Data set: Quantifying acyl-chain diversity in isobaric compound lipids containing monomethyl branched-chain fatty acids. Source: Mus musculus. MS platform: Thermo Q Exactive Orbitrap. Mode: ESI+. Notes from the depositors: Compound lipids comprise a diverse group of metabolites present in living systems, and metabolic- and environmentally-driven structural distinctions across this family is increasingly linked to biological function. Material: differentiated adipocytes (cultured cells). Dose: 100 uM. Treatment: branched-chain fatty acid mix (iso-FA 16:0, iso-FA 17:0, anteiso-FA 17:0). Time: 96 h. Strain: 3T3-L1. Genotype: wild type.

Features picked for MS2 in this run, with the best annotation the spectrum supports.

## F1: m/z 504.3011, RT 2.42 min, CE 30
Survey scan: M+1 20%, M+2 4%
82.909/9, 87.044/14 [C4H7O2+], 89.023/68 [C3H5O3+], 89.060/100 [C4H9O2+], 92.008/14, 117.054/49 [C5H9O3+], 133.086/57 [C6H13O3+], 230.831/10, 282.744/10, 483.193/11
C21H46NO12+; most likely C21H42O12 as [M+NH4]+. No structure assigned. Confidence 0.93.
Chance of each structure for C21H42O12 [M+NH4]+: CCOC(=O)OCCOCCOCCOCCOCCOCCOCCOCCOCCO (in silico) (0.22); something else (0.78)

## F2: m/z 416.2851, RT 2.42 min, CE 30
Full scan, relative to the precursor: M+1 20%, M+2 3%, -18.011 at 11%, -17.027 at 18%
59.049/17 [C3H7O+], 73.028/11 [C3H5O2+], 87.044/15 [C4H7O2+], 89.023/13 [C3H5O3+], 89.059/100 [C4H9O2+], 117.054/17 [C5H9O3+], 133.085/64 [C6H13O3+], 177.112/14 [C8H17O4+], 185.777/6, 193.906/6
C18H42NO9+; most likely C18H38O9 as [M+NH4]+. No structure assigned. Confidence 0.95.

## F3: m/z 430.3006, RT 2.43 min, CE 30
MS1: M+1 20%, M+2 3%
59.049/23 [C3H7O+], 87.044/21 [C4H7O2+], 89.060/100 [C4H9O2+], 90.976/36, 92.007/9, 103.075/21 [C5H11O2+], 133.086/46 [C6H13O3+], 147.101/12 [C7H15O3+], 158.964/22, 226.951/10
C19H44NO9+; most likely C19H40O9 as [M+NH4]+. No structure assigned. Likely class: Organooxygen compounds. Confidence 0.95.

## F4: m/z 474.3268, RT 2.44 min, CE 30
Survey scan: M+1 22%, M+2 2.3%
59.049/22 [C3H7O+], 87.044/22 [C4H7O2+], 89.060/100 [C4H9O2+], 101.059/8 [C5H9O2+], 103.075/15 [C5H11O2+], 133.086/48 [C6H13O3+], 177.112/12 [C8H17O4+], 305.670/6
C21H48NO10+; most likely C21H44O10 as [M+NH4]+. No structure assigned. Likely class: Organooxygen compounds. Confidence 0.99.
Chance of each structure for C21H44O10 [M+NH4]+: CCOCCOCCOCCOCCOCCOCCOCCOCCOCCOC (0.12); something else (0.88)

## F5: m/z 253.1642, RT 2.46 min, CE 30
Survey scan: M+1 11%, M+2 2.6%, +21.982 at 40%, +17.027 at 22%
59.049/22 [C3H7O+], 60.968/4, 89.060/100 [C4H9O2+], 92.008/8, 98.984/14, 103.076/9 [C5H11O2+], 133.086/27 [C6H13O3+], 151.096/5 [C6H15O4+]
C11H25O6+; most likely C11H24O6 as [M+H]+. No structure assigned. Likely class: Organooxygen compounds. Confidence 0.97.
Chance of each structure for C11H24O6 [M+H]+: 2,5,8,11,14-Pentaoxahexadecan-16-ol, COCCOCCOCCOCCOCCO (0.09); COCCOCCOCOCCOCCOC (0.03); something else (0.88)

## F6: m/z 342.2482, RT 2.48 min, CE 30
58.065/100, 59.049/53 [C3H7O+], 84.081/8, 87.044/32 [C4H7O2+], 89.059/84 [C4H9O2+], 103.075/52 [C5H11O2+], 123.117/28 [C9H15+], 133.085/30 [C6H13O3+], 140.143/14, 147.101/29 [C7H15O3+]
Ion formula C15H36NO7+; adduct and structure open. Likely class: Organooxygen compounds. Confidence 0.98.

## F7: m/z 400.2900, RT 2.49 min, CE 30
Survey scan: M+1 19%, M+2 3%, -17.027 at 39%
59.049/93 [C3H7O+], 73.028/12 [C3H5O2+], 87.044/40 [C4H7O2+], 89.059/100 [C4H9O2+], 92.010/24, 101.059/15 [C5H9O2+], 103.075/56 [C5H11O2+], 133.085/26 [C6H13O3+], 147.101/27 [C7H15O3+], 161.116/15 [C8H17O3+]
C18H42NO8+; most likely C18H38O8 as [M+NH4]+. No structure assigned. Likely class: Organooxygen compounds. Confidence 0.95.

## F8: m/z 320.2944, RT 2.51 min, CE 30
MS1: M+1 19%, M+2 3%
58.024/1, 58.065/8 [C3H8N+], 91.054/29 [C7H7+], 92.008/3, 103.132/2, 166.903/2, 228.231/25 [C14H30NO+ (loss of C7H8)], 320.293/100 [C21H38NO+ precursor]
C21H38NO+; most likely C21H38NO as [M]+. No structure assigned. Likely class: Benzene and substituted derivatives. Confidence 0.93.
Chance of each structure for C21H38NO [M]+: benzyl-(12-hydroxydodecyl)-dimethylazanium, C[N+](C)(CCCCCCCCCCCCO)Cc1ccccc1 (0.48); benzyl-(2-hydroxydodecyl)-dimethylazanium, CCCCCCCCCCC(O)C[N+](C)(C)Cc1ccccc1 (0.12); benzyl-(11-hydroxydodecyl)-dimethylazanium, CC(O)CCCCCCCCCC[N+](C)(C)Cc1ccccc1 (0.10); something else (0.30)

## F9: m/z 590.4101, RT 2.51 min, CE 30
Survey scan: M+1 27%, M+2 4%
59.049/44 [C3H7O+], 73.028/10 [C3H5O2+], 87.044/19 [C4H7O2+], 89.059/100 [C4H9O2+], 92.011/26, 101.060/18 [C5H9O2+], 103.075/22 [C5H11O2+], 133.086/55 [C6H13O3+], 147.100/17 [C7H15O3+], 154.096/8
C27H60NO12+; most likely C27H56O12 as [M+NH4]+. No structure assigned. Likely class: Organooxygen compounds. Confidence 0.96.

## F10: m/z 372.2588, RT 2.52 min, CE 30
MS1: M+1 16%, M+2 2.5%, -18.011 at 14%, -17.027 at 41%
59.049/13 [C3H7O+], 73.028/7 [C3H5O2+], 87.044/11 [C4H7O2+], 89.059/100 [C4H9O2+], 92.010/10, 103.075/12 [C5H11O2+], 133.085/62 [C6H13O3+], 147.102/11 [C7H15O3+], 177.112/7 [C8H17O4+], 355.233/7
C16H38NO8+; most likely C16H34O8 as [M+NH4]+. No structure assigned. Likely class: Organooxygen compounds. Confidence 0.97.
Chance of each structure for C16H34O8 [M+NH4]+: COCCOCCOCCOCCOCCOCCOCCOC (0.08); CC(O)COC(C)COCCOCCOCCOCCOCCO (in silico) (0.06); OCCCOCCOCCOCCOCCOCCOCCCO (0.04); something else (0.82)

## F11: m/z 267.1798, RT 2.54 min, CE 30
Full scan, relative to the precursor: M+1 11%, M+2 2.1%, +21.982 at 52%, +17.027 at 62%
59.049/64 [C3H7O+], 73.065/4 [C4H9O+], 87.044/4, 89.060/100 [C4H9O2+], 92.012/4, 103.075/30 [C5H11O2+], 133.086/26 [C6H13O3+], 147.101/8 [C7H15O3+], 232.285/4
C12H27O6+; most likely C12H26O6 as [M+H]+. No structure assigned. Likely class: Organooxygen compounds. Confidence 0.99.
Chance of each structure for C12H26O6 [M+H]+: CC(O)COCCOCCOCCOCC(C)O (0.08); CC(CO)OCCOCCOCCOC(C)CO (0.05); OCCCOCCOCCOCCOCCCO (0.05); CC(CO)OCC(C)OCCOCCOCCO (in silico) (0.04); CC(O)COC(C)COCCOCCOCCO (in silico) (0.03); something else (0.75)

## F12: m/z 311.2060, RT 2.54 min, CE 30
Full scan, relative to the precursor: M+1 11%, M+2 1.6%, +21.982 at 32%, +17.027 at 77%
59.049/44 [C3H7O+], 59.961/5, 89.060/100 [C4H9O2+], 92.007/6, 103.075/14 [C5H11O2+], 133.086/40 [C6H13O3+], 145.101/7 [C11H13+], 147.101/11 [C7H15O3+], 157.846/6, 233.977/6
C14H31O7+; most likely C14H30O7 as [M+H]+. No structure assigned. Likely class: Organooxygen compounds. Confidence 0.98.
Chance of each structure for C14H30O7 [M+H]+: CC(O)COC(C)COCCOCCOCCOCCO (in silico) (0.08); CC(CO)OCC(C)OCCOCCOCCOCCO (in silico) (0.07); CC(O)COCCOCCOCCOCCOCC(C)O (in silico) (0.03); something else (0.82)

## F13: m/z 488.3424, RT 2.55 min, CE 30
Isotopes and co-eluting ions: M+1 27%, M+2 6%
59.049/44 [C3H7O+], 80.948/12, 87.044/19 [C4H7O2+], 89.059/100 [C4H9O2+], 90.977/15, 101.059/15 [C5H9O2+], 103.075/27 [C5H11O2+], 133.086/47 [C6H13O3+], 147.102/23 [C7H15O3+], 158.964/14
C22H50NO10+; most likely C22H46O10 as [M+NH4]+. No structure assigned. Likely class: Organooxygen compounds. Confidence 0.96.
Chance of each structure for C22H46O10 [M+NH4]+: CCCOCCOCCOCCOCCOCCOCCOCCOCCOCCOC (0.28); COCCOCCOCCOCCOCCOCCOCCOCCOCCOC(C)C (0.11); something else (0.61)

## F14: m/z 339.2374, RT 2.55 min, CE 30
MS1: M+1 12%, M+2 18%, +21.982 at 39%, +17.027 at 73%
59.049/100 [C3H7O+], 87.044/15 [C4H7O2+], 89.059/51 [C4H9O2+], 92.009/20, 103.075/44 [C5H11O2+], 147.102/18 [C7H15O3+], 208.820/10, 238.978/11, 272.336/10, 295.126/10
C16H35O7+; most likely C16H34O7 as [M+H]+. No structure assigned. Likely class: Organooxygen compounds. Confidence 0.94.

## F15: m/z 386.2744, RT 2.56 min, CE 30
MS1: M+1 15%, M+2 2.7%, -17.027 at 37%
59.049/39 [C3H7O+], 87.044/25 [C4H7O2+], 89.060/100 [C4H9O2+], 92.010/7, 101.059/8 [C5H9O2+], 103.075/32 [C5H11O2+], 133.085/41 [C6H13O3+], 147.091/5, 147.102/31 [C7H15O3+], 177.112/9 [C8H17O4+]
C17H40NO8+; most likely C17H36O8 as [M+NH4]+. No structure assigned. Likely class: Organooxygen compounds. Confidence 0.97.

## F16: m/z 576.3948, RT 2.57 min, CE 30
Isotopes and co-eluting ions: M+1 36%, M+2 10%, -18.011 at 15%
59.049/28 [C3H7O+], 87.044/23 [C4H7O2+], 89.059/100 [C4H9O2+], 92.007/12, 92.011/26, 103.075/15 [C5H11O2+], 133.086/60 [C6H13O3+], 147.102/12 [C7H15O3+], 218.272/12, 389.685/12
C26H58NO12+; most likely C26H54O12 as [M+NH4]+. No structure assigned. Likely class: Organooxygen compounds. Confidence 0.93.
Chance of each structure for C26H54O12 [M+NH4]+: COCCOCCOCCOCCOCCOCCOCCOCCOCCOCCOCCOC(C)C (0.21); CCCOCCOCCOCCOCCOCCOCCOCCOCCOCCOCCOCCOC (0.09); CCCOCCOCCOCCOCC(COCCOCCOCCOC)OCCOCCOCCOC (0.04); something else (0.66)

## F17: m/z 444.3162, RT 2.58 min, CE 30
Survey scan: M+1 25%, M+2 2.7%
59.049/56 [C3H7O+], 73.028/6 [C3H5O2+], 87.044/22 [C4H7O2+], 89.059/100 [C4H9O2+], 92.007/9, 92.013/9, 101.059/13 [C5H9O2+], 103.075/40 [C5H11O2+], 133.085/42 [C6H13O3+], 147.101/30 [C7H15O3+]
C20H46NO9+; most likely C20H42O9 as [M+NH4]+. No structure assigned. Likely class: Organooxygen compounds. Confidence 0.97.

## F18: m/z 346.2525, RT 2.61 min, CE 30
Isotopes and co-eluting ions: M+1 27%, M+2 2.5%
68.079/1, 89.059/1, 92.010/3, 118.065/11 [C8H8N+], 153.900/1, 200.143/16 [C14H18N+], 264.174/17 [C19H22N+ (loss of C6H10)], 346.251/100 [C25H32N+ precursor]
Precursor ion composition C25H32N+; no structure assigned.

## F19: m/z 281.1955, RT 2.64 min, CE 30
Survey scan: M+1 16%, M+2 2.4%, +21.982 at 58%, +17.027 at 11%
57.034/3, 59.049/100 [C3H7O+], 87.044/9 [C4H7O2+], 89.059/54 [C4H9O2+], 92.009/3, 101.059/4 [C5H9O2+], 103.075/37 [C5H11O2+], 117.091/4 [C6H13O2+], 147.102/13 [C7H15O3+], 215.918/3
C13H29O6+; most likely C13H28O6 as [M+H]+. No structure assigned. Likely class: Organooxygen compounds. Confidence 0.99.

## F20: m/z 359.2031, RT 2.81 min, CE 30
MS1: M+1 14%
177.088/100 [C7H9N6+], 207.098/31, 253.140/3
Ion formula C14H27N6O5+; adduct and structure open. Likely class: Organonitrogen compounds. Confidence 0.97.
Chance of each structure for C14H28N6O6 [M+H-H2O]+: COCN(CO)c1nc(N(COC)COC)nc(N(COC)COC)n1 (0.30); something else (0.70)

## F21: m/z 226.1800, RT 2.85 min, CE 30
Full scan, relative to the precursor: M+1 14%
81.070/29 [C6H9+], 83.085/31 [C6H11+], 95.085/22 [C7H11+], 97.101/23 [C7H13+], 107.085/21 [C8H11+], 121.101/20 [C9H13+], 163.148/44 [C12H19+ (loss of CH5NO2)], 180.174/78 [C12H22N+ (loss of CH2O2)], 181.158/18 [C12H21O+ (loss of CH3NO)], 226.179/100 [C13H24NO2+ precursor]
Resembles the [M+H-H2O]+ spectrum of FA 13:1;O2 (m/z 227.1642); the precursor differs by +HN -O. That gives C13H24NO2+. Likely change: O replaced by NH (such as acid to amide). The formula is firmer than the structure.

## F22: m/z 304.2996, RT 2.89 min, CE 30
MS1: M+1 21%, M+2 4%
58.065/14 [C3H8N+], 60.081/2 [C3H10N+], 91.054/35 [C7H7+], 92.009/2, 102.055/4, 113.060/2, 116.064/1, 212.237/24 [C14H30N+ (loss of C7H8)], 301.904/1, 304.299/100 [C21H38N+ precursor]
[M]+ of C21H38N: Benzododecinium, CCCCCCCCCCCC[N+](C)(C)Cc1ccccc1, or an isomer much like it. Likely class: Benzene and substituted derivatives. Confidence 0.95.
Chance of each structure for C21H38N [M]+: Benzododecinium, CCCCCCCCCCCC[N+](C)(C)Cc1ccccc1 (0.95); something else (0.05)

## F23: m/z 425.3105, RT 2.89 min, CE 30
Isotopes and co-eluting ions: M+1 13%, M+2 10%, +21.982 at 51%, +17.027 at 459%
57.034/9 [C3H5O+], 59.049/100 [C3H7O+], 89.060/3 [C4H9O2+ (*COC(C)CO)], 92.009/5, 101.096/3, 117.091/25 [C6H13O2+], 126.994/3, 175.133/5 [C9H19O3+], 210.185/3, 349.831/3
C21H44O8, seen as [M+H]+. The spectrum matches PPG (7), C(C)(O)COC(C)COC(C)COC(C)COC(C)COC(C)COC(C)CO (MSI level 2). Belongs to Organic oxygen compounds > Organooxygen compounds.

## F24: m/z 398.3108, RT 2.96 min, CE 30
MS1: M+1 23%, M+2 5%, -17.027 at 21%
57.070/18 [C4H9+], 59.049/100 [C3H7O+], 87.044/16 [C4H7O2+], 87.080/10 [C5H11O+], 89.060/41 [C4H9O2+], 101.060/26 [C5H9O2+], 101.096/22 [C6H13O+], 103.075/25 [C5H11O2+], 145.122/13 [C8H17O2+], 159.138/19 [C9H19O2+]
C19H44NO7+; most likely C19H40O7 as [M+NH4]+. No structure assigned. Likely class: Organooxygen compounds. Confidence 0.95.
Chance of each structure for C19H40O7 [M+NH4]+: CCCCOCCOCCOCCOCCOCCOCCOCCC (0.11); something else (0.89)

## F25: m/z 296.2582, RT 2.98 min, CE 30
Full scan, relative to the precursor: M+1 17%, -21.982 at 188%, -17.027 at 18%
59.049/55 [C3H7O+], 67.054/30 [C5H7+], 81.070/52 [C6H9+], 92.008/32, 95.085/66 [C7H11+], 109.101/34 [C8H13+], 121.101/34 [C9H13+], 135.116/35 [C10H15+], 261.221/46 [C18H29O+ (loss of H2O + NH3)], 279.231/100 [C18H31O2+ (loss of NH3)]
Ion formula C18H34NO2+; adduct and structure open. Confidence 1.00.

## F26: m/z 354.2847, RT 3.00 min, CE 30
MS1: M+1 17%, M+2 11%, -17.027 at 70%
57.070/18 [C4H9+], 59.049/100 [C3H7O+], 87.045/12 [C4H7O2+], 87.080/13 [C5H11O+], 89.060/22 [C4H9O2+], 101.096/21 [C6H13O+], 103.075/81 [C5H11O2+], 159.139/19, 174.177/10, 234.032/10
C17H40NO6+; most likely C17H36O6 as [M+NH4]+. No structure assigned. Likely class: Organooxygen compounds. Confidence 0.91.
Chance of each structure for C17H36O6 [M+NH4]+: CCCCOCCOCCOCOCCOCCOCCCC (0.42); something else (0.58)

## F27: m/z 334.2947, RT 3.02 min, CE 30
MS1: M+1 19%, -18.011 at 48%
58.065/4 [C3H8N+], 74.059/4 [C3H8NO+], 86.060/5 [C4H8NO+], 88.075/7 [C4H10NO+], 92.010/3, 162.113/3 [C7H16NO3+], 242.248/33 [C15H32NO+ (loss of C3H8O3)], 286.273/12 [C17H36NO2+ (loss of CH4O2)], 334.294/100 [C18H40NO4+ precursor]
Ion formula C18H40NO4+; adduct and structure open. Likely class: Organonitrogen compounds. Confidence 0.99.

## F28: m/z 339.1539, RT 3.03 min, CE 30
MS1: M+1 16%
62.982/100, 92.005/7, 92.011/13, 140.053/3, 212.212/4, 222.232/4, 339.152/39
No annotation.

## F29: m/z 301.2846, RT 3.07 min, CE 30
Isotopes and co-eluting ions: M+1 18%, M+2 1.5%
240.232/100 [C15H30NO+ (loss of C2H7NO)], 301.284/6 [C17H37N2O2+ precursor]
Ion formula C17H37N2O2+; adduct and structure open. Confidence 0.97.
Chance of each structure for C17H36N2O2 [M+H]+: lauramidopropyl dimethylamine oxide, CCCCCCCCCCCC(=O)NCCC[N+](C)(C)[O-] (0.22); something else (0.78)

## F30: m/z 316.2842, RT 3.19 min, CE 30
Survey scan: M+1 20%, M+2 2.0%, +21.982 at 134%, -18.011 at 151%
57.070/56 [C4H9+], 69.070/100 [C5H9+], 71.085/62 [C5H11+], 81.070/94 [C6H9+], 83.085/88 [C6H11+], 92.011/56, 95.085/60 [C7H11+], 97.101/67 [C7H13+], 155.143/58 [C10H19O+], 263.237/59 [C18H31O+ (loss of 2 H2O + NH3)]
Ion formula C18H38NO3+; adduct and structure open. Confidence 1.00.

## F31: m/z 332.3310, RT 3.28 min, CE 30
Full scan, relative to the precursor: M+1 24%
58.065/11 [C3H8N+], 91.054/33 [C7H7+], 92.010/2, 95.085/2 [C7H11+], 109.101/1, 135.116/2 [C10H15+], 240.269/25 [C16H34N+ (loss of C7H8)], 332.331/100 [C23H42N+ precursor]
Ion formula C23H42N+; adduct and structure open. Likely class: Benzene and substituted derivatives. Confidence 1.00.

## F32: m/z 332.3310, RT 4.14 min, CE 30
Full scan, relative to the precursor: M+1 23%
58.065/10 [C3H8N+], 91.054/34 [C7H7+], 92.011/2, 121.076/1, 240.268/29 [C16H34N+ (loss of C7H8)], 246.923/2, 332.331/100 [C23H42N+ precursor]
Ion formula C23H42N+; adduct and structure open. Likely class: Benzene and substituted derivatives. Confidence 1.00.

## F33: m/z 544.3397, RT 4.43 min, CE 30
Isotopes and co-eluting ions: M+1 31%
86.096/9 [C5H12N+], 92.010/2, 104.107/3, 125.000/5 [C2H6O4P+], 184.048/2, 184.073/100 [C5H15NO4P+], 512.453/2, 526.326/2
Fragments are those of a lysophosphatidylcholine. Mass fits LPC 20:4, C28H50NO7P, as [M+H]+. Double-bond position and branching are not determined.

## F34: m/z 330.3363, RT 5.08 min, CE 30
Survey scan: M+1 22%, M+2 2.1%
57.070/1 [C4H9+], 70.065/1, 71.085/1 [C5H11+], 88.076/4, 92.011/1, 102.091/1, 106.086/4, 312.325/5 [C20H42NO+ (loss of H2O)], 330.336/100 [C20H44NO2+ precursor]
Ion formula C20H44NO2+; adduct and structure open. Confidence 1.00.

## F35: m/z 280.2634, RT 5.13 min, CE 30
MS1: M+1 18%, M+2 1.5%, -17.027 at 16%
67.054/59 [C5H7+], 69.070/57 [C5H9+], 81.070/100 [C6H9+], 83.085/68 [C6H11+], 95.085/89 [C7H11+], 97.101/44 [C7H13+], 109.101/71 [C8H13+], 123.117/42 [C9H15+], 245.226/82 [C18H29+ (loss of H2O + NH3)], 263.237/66 [C18H31O+ (loss of NH3)]
Ion formula C18H34NO+; adduct and structure open. Likely class: Fatty Acyls. Confidence 1.00.

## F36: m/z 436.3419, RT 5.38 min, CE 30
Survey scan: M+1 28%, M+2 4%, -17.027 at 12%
57.070/9 [C4H9+], 71.086/17 [C5H11+], 149.023/100 [C8H5O3+], 167.034/15 [C8H7O4+], 233.930/6, 272.283/6, 316.312/6, 344.150/6, 412.666/6, 429.687/6
C26H46NO4+; most likely C26H42O4 as [M+NH4]+. No structure assigned. Likely class: Benzene and substituted derivatives. Confidence 0.90.
Chance of each structure for C26H42O4 [M+NH4]+: Dinonyl phthalate, CCCCCCCCCOC(=O)c1ccccc1C(=O)OCCCCCCCCC (0.11); Octyl decyl phthalate, CCCCCCCCCCOC(=O)c1ccccc1C(=O)OCCCCCCCC (0.05); 1-O-heptyl 2-O-undecyl benzene-1,2-dicarboxylate, CCCCCCCCCCCOC(=O)c1ccccc1C(=O)OCCCCCCC (0.04); bis(2-ethylheptyl) benzene-1,2-dicarboxylate, CCCCCC(CC)COC(=O)c1ccccc1C(=O)OCC(CC)CCCCC (0.03); something else (0.77)

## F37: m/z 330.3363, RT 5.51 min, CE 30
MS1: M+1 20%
57.070/1 [C4H9+], 70.065/2, 71.086/1 [C5H11+], 85.101/1 [C6H13+], 88.075/4, 92.010/1, 102.091/1, 106.086/4, 312.325/6 [C20H42NO+ (loss of H2O)], 330.336/100 [C20H44NO2+ precursor]
Ion formula C20H44NO2+; adduct and structure open. Confidence 1.00.

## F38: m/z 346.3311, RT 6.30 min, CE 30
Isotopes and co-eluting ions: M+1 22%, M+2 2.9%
58.065/4 [C3H8N+], 74.060/5 [C3H8NO+], 88.076/6 [C4H10NO+], 118.086/4 [C5H12NO2+], 122.081/7 [C4H12NO3+], 262.177/7, 298.310/36 [C19H40NO+ (loss of CH4O2)], 300.193/14, 318.202/8, 346.330/100 [C20H44NO3+ precursor]
Ion formula C20H44NO3+; adduct and structure open. Likely class: Organonitrogen compounds. Confidence 0.97.
Chance of each structure for C20H44NO3 [M]+: CCCCCCCCCCCCCCCC[N+](O)(CCO)CCO (in silico) (0.16); something else (0.84)
